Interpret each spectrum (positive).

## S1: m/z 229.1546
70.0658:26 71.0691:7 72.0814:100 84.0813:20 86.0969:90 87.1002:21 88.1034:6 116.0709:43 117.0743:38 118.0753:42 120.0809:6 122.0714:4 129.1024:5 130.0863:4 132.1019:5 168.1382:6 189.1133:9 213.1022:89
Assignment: Assigned ions: 168.1382 C10H18NO+, 116.0709 C5H10NO2+, 86.0969 C5H12N+, 84.0813 C5H10N+, 72.0814 C4H10N+, 70.0658 C4H8N+. The ion is C11H21N2O3+. May be an in-source fragment. Confidence 0.96. Retention time: 7.4 min.

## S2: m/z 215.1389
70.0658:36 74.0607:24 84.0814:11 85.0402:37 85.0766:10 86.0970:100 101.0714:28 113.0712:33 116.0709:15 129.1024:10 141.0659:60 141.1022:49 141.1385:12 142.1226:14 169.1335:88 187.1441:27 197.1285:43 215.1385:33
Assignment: Fragment formulas: 169.1335 C9H17N2O+, 141.1022 C7H13N2O+, 141.0659 C6H9N2O2+, 86.0970 C5H12N+. Ion C10H19N2O3+, likely [M+H]+ of C10H18N2O3; structure open. Confidence 0.93. Retention time: 7.4 min.
Chance of each structure for C10H18N2O3 [M+H]+: CC(C)CC1NC(=O)C(C(C)O)NC1=O (0.19) | 3-butan-2-yl-6-(1-hydroxyethyl)piperazine-2,5-dione, CCC(C)C1NC(=O)C(C(C)O)NC1=O (in silico) (0.05) | none of these (0.76)

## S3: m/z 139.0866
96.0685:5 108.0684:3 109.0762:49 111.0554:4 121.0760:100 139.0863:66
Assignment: Fragment formulas: 121.0760 C7H9N2+, 109.0762 C6H9N2+. The ion is C7H11N2O+. Confidence 1.00. Retention time: 7.5 min.

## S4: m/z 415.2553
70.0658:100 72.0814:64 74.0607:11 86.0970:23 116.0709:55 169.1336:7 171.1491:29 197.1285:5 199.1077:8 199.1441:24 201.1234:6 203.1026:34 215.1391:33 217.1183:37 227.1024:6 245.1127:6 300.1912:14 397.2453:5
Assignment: Fragments: 217.1183 C9H17N2O4+, 215.1391 C10H19N2O3+, 203.1026 C8H15N2O4+, 116.0709 C5H10NO2+, 72.0814 C4H10N+, 70.0658 C4H8N+. Ion C19H35N4O6+, likely [M+H]+ of C19H34N4O6; structure open. Confidence 0.94. Retention time: 7.5 min.

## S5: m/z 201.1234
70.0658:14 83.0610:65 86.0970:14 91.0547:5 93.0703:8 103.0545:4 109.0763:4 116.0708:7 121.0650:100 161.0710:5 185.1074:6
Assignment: The ion is C9H17N2O3+. Confidence 0.94. Retention time: 7.5 min.

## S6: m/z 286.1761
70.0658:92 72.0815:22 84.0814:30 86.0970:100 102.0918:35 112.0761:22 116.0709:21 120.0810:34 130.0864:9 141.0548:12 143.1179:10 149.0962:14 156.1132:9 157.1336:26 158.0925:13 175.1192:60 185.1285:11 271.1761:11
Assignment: Fragment formulas: 157.1336 C8H17N2O+, 120.0810 C8H10N+, 102.0918 C5H12NO+, 86.0970 C5H12N+, 84.0814 C5H10N+, 70.0658 C4H8N+. Ion C13H24N3O4+, likely [M+H]+ of C13H23N3O4; structure open. Confidence 0.94. Retention time: 7.6 min.

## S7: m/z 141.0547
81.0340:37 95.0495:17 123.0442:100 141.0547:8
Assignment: Fragment formulas: 123.0442 C7H7O2+, 95.0495 C6H7O+, 81.0340 C5H5O+. Ion C7H9O3+, likely [M+H]+ of C7H8O3; structure open. Confidence 0.95. Retention time: 7.7 min.

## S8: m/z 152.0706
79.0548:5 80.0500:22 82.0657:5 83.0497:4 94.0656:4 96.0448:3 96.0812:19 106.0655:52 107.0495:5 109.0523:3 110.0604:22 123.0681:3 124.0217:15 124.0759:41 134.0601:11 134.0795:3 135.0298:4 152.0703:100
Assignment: Assigned ions: 124.0759 C7H10NO+, 106.0655 C7H8N+. The ion is C8H10NO2+. Confidence 1.00. Retention time: 7.7 min.

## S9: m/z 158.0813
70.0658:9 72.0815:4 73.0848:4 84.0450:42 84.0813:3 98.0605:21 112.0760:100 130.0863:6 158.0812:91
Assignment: Peaks explained: 112.0760 C6H10NO+, 98.0605 C5H8NO+, 84.0450 C4H6NO+. The ion is C7H12NO3+. Confidence 1.00. Retention time: 7.7 min.
Chance of each structure: 2-(ethylamino)pentanedioic acid, CCNC(CCC(=O)O)C(=O)O as [M+H-H2O]+ (0.10) | 1-ethyl-5-oxopyrrolidine-2-carboxylic acid, CCN1C(=O)CCC1C(=O)O as [M+H]+ (0.06) | none of these (0.84)

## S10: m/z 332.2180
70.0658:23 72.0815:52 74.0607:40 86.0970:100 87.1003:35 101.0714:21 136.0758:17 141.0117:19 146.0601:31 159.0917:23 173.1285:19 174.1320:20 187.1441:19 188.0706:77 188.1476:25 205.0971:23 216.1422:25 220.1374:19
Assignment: Fragment formulas: 146.0601 C9H8NO+, 86.0970 C5H12N+, 74.0607 C3H8NO+, 72.0815 C4H10N+. Ion C15H30N3O5+, likely [M+H]+ of C15H29N3O5; structure open. Confidence 0.90. Retention time: 7.8 min.

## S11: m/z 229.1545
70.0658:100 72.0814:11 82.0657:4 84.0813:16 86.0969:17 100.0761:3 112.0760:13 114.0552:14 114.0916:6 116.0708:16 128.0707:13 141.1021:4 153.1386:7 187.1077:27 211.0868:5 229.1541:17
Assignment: Peaks explained: 187.1077 C8H15N2O3+, 116.0708 C5H10NO2+, 114.0552 C5H8NO2+, 86.0969 C5H12N+, 84.0813 C5H10N+, 70.0658 C4H8N+. The ion is C11H21N2O3+. Likely class: Carboxylic acids and derivatives. Confidence 1.00. Retention time: 7.8 min.

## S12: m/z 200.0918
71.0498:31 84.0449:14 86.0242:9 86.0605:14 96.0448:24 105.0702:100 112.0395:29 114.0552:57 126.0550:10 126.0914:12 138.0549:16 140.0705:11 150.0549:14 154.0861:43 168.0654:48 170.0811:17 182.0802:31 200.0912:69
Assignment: Assigned ions: 168.0654 C8H10NO3+, 154.0861 C8H12NO2+, 114.0552 C5H8NO2+, 105.0702 C8H9+. Ion C9H14NO4+, likely [M+H]+ of C9H13NO4; structure open. Confidence 0.84. Retention time: 7.9 min.

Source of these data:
Source: Streptomyces scabies
Mass spectrometer: Q Exactive
Study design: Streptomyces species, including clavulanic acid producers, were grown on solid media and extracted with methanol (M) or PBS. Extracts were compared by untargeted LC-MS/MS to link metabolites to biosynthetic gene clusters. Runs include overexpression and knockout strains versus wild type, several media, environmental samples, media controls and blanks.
This injection: genotype: knockout; extract: methanol; medium: MYM
Dataset: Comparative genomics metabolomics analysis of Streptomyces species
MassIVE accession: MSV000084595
